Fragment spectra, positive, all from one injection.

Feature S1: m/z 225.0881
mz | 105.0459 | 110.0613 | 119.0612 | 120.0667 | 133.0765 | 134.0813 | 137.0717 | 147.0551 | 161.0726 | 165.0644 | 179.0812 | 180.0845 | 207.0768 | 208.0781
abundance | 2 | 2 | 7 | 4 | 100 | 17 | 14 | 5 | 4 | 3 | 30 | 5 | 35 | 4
annotation | - | - | C7H7N2+ | - | C8H9N2+ (loss of C2H4O4) | - | C7H9N2O+ (loss of C3H4O3) | C8H7N2O+ (loss of C2H6O3) | - | - | C9H11N2O2+ (loss of CH2O2) | - | C10H11N2O3+ (loss of H2O) | -
Interpretation: C10H13N2O4+; most likely C10H12N2O4 as [M+H]+. No structure assigned. Observed at 1.5 min.
Chance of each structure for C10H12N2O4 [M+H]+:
  3-[5-(2-carboxyethyl)pyrazin-2-yl]propanoic acid, O=C(O)CCc1cnc(CCC(=O)O)cn1 27%
  something else 73%

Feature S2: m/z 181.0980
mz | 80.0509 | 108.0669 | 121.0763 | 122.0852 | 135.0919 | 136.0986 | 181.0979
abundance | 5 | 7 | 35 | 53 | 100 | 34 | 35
annotation | - | - | C7H9N2+ (loss of C2H4O2) | - | C8H11N2+ (loss of CH2O2) | - | C9H13N2O2+ precursor
Interpretation: The ion is C9H13N2O2+. May be an in-source fragment. Observed at 2.6 min.

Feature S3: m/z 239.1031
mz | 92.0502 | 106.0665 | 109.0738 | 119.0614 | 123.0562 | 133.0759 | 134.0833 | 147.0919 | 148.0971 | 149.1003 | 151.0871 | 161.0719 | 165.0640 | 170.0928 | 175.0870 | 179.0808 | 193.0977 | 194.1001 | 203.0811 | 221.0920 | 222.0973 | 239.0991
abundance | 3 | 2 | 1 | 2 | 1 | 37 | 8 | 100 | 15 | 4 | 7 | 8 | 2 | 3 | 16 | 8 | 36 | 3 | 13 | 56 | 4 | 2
annotation | - | - | - | - | - | C8H9N2+ | - | C9H11N2+ (loss of C2H4O4) | - | - | C8H11N2O+ (loss of C3H4O3) | C9H9N2O+ (loss of C2H6O3) | - | - | C10H11N2O+ (loss of CH2O2 + H2O) | - | C10H13N2O2+ (loss of CH2O2) | - | C11H11N2O2+ (loss of 2 H2O) | C11H13N2O3+ (loss of H2O) | - | -
Interpretation: C11H15N2O4+; most likely C11H14N2O4 as [M+H]+. No structure assigned. Observed at 2.9 min.
Chance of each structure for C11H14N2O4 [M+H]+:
  3-[5-(2-carboxyethyl)-6-methylpyrazin-2-yl]propanoic acid, Cc1nc(CCC(=O)O)cnc1CCC(=O)O 21%
  O=C(O)CCCc1cnc(CCC(=O)O)cn1 (in silico) 7%
  something else 72%

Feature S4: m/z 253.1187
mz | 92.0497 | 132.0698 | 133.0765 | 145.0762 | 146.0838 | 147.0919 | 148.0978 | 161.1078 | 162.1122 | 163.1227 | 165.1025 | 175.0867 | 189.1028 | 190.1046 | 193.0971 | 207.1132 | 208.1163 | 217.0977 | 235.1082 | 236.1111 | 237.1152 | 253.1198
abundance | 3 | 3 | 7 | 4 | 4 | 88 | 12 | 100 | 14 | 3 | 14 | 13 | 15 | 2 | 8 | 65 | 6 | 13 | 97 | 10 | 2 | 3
annotation | - | - | C8H9N2+ | - | - | C9H11N2+ | - | C10H13N2+ (loss of C2H4O4) | - | - | C9H13N2O+ (loss of C3H4O3) | C10H11N2O+ (loss of C2H6O3) | C11H13N2O+ (loss of CH2O2 + H2O) | - | C10H13N2O2+ (loss of C2H4O2) | C11H15N2O2+ (loss of CH2O2) | - | C12H13N2O2+ (loss of 2 H2O) | C12H15N2O3+ (loss of H2O) | - | - | C12H17N2O4+ precursor
Interpretation: C12H17N2O4+; most likely C12H16N2O4 as [M+H]+. No structure assigned. Class: Diazines. Observed at 3.6 min.
Chance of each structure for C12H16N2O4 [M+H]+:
  3-ethyl-2,5-pyrazinedipropanoic acid, CCc1nc(CCC(=O)O)cnc1CCC(=O)O 43%
  Cc1nc(CCC(=O)O)c(C)nc1CCC(=O)O 11%
  O=C(O)CCCc1cnc(CCCC(=O)O)cn1 (in silico) 3%
  something else 43%

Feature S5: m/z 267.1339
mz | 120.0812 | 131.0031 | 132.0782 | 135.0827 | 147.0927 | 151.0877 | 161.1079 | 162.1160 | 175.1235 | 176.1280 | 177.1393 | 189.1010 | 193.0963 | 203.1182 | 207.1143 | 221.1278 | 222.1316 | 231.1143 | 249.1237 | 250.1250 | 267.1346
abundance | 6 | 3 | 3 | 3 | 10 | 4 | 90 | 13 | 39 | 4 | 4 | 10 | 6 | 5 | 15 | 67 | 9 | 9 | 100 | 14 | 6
annotation | C8H10N+ | - | - | - | C9H11N2+ | C8H11N2O+ | C10H13N2+ | C10H14N2+• | C11H15N2+ (loss of C2H4O4) | - | - | - | - | C12H15N2O+ (loss of CH2O2 + H2O) | C11H15N2O2+ (loss of C2H4O2) | C12H17N2O2+ (loss of CH2O2) | - | C13H15N2O2+ (loss of 2 H2O) | C13H17N2O3+ (loss of H2O) | - | C13H19N2O4+ precursor
Interpretation: C13H19N2O4+; most likely C13H18N2O4 as [M+H]+. No structure assigned. Observed at 3.8 min.
Chance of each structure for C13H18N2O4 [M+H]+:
  CCc1nc(CCCC(=O)O)cnc1CCC(=O)O (in silico) 9%
  CCc1nc(CCC(=O)O)cnc1CCCC(=O)O (in silico) 7%
  something else 84%

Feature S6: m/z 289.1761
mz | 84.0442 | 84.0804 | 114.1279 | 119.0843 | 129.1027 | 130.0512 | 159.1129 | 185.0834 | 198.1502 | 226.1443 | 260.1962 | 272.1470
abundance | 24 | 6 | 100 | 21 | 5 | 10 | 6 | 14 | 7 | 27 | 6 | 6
annotation | C4H6NO+ | C5H10N+ | C7H16N+ | - | C6H13N2O+ | - | C7H15N2O2+ | C12H11NO+• | C11H20NO2+ (loss of C2H5NO3) | C12H20NO3+ (loss of CH5NO2) | - | -
Interpretation: C13H25N2O5+; most likely C13H24N2O5 as [M+H]+. No structure assigned. Observed at 3.9 min.
Chance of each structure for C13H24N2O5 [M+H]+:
  CCCCCCC(NC(=O)CCC(N)C(=O)O)C(=O)O (in silico) 22%
  something else 78%

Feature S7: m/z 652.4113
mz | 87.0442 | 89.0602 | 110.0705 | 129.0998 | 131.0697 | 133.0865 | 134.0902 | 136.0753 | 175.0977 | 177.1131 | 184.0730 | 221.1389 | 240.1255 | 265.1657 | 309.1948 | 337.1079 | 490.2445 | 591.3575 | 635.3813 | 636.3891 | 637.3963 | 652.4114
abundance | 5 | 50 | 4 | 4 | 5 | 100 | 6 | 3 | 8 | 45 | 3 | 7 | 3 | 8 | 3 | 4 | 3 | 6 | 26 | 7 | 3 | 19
annotation | C4H7O2+ | C4H9O2+ | - | - | C6H11O3+ | C6H13O3+ | - | - | C8H15O4+ | C8H17O4+ | - | C10H21O5+ | - | - | - | - | - | - | - | - | - | C28H62NO15+ precursor
Interpretation: Tentative: HO-PEG14-OH (C28H58O15, [M+NH4]+), OCCOCCOCCOCCOCCOCCOCCOCCOCCOCCOCCOCCOCCOCCO, or a close isomer. Observed at 4.0 min.

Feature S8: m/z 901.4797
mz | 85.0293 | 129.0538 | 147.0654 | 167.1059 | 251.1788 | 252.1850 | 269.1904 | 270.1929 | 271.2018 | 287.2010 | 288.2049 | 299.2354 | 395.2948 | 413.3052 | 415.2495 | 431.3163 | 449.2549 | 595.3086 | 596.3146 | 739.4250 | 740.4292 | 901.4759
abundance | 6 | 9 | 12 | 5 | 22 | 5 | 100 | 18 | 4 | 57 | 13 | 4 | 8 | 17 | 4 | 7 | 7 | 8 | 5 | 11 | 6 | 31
annotation | C4H5O2+ | - | C6H11O4+ | - | C19H23+ | - | C19H25O+ | - | - | C19H27O2+ | - | - | C27H39O2+ | C27H41O3+ | C25H35O5+ | C27H43O4+ | C25H37O7+ | - | - | C39H63O13+ | - | C45H73O18+ precursor
Interpretation: The ion is C45H73O18+. Class: Steroids and steroid derivatives. Observed at 4.2 min.
Chance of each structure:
  CC(CCC1(O)OC2CC3C4CC=C5CC(O)CC(OC6OC(CO)C(O)C(O)C6O)C5(C)C4CCC3(C)C2C1C)COC1OC(CO)C(O)C(O)C1OC1OC(C)C(O)C(O)C1O as [M+H-H2O]+ 15%
  CC(CCC1(O)OC2CC3C4CC=C5CC(O)CC(OC6OC(CO)C(O)C(O)C6OC6OC(C)C(O)C(O)C6O)C5(C)C4CCC3(C)C2C1C)COC1OC(CO)C(O)C(O)C1O as [M+H-H2O]+ 9%
  CC(CCC1(O)OC2CC3C4=CC=C5CC(OC6OC(CO)C(O)C(O)C6OC6OC(C)C(O)C(O)C6O)CCC5(C)C4CCC3(C)C2C1C)COC1OC(CO)C(O)C(O)C1O as [M+H]+ 8%
  CC1CCC2(OC1)OC1CC3C4CC=C5CC(OC6OC(CO)C(O)C(OC7OC(CO)C(O)C(O)C7O)C6OC6OC(C)C(O)C(O)C6O)CC(O)C5(C)C4CCC3(C)C1C2C as [M+H]+ 4%
  CC(CCC1(O)OC2CC3C4CC=C5CC(OC6OC(CO)C(O)C(O)C6OC6OC(C)C(O)C(O)C6O)CC(O)C5(C)C4CCC3(C)C2C1C)COC1OC(CO)C(O)C(O)C1O as [M+H-H2O]+ (in silico) 3%
  something else 61%

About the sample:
Source given for the study: food metagenome
Instrument: maXis
Study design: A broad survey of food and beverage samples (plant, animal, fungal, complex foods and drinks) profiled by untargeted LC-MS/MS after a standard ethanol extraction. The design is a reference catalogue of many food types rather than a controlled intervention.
Setting: solid material, frozen
Extract: ethanol-water (19:1)
Method: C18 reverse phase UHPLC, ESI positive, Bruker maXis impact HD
Material: Chicken_or_turkey_broth_bouillon_or_consomme
Food category: food_source_complex
Data set: GFOP - Food - Beverage - Data set 1
Accession: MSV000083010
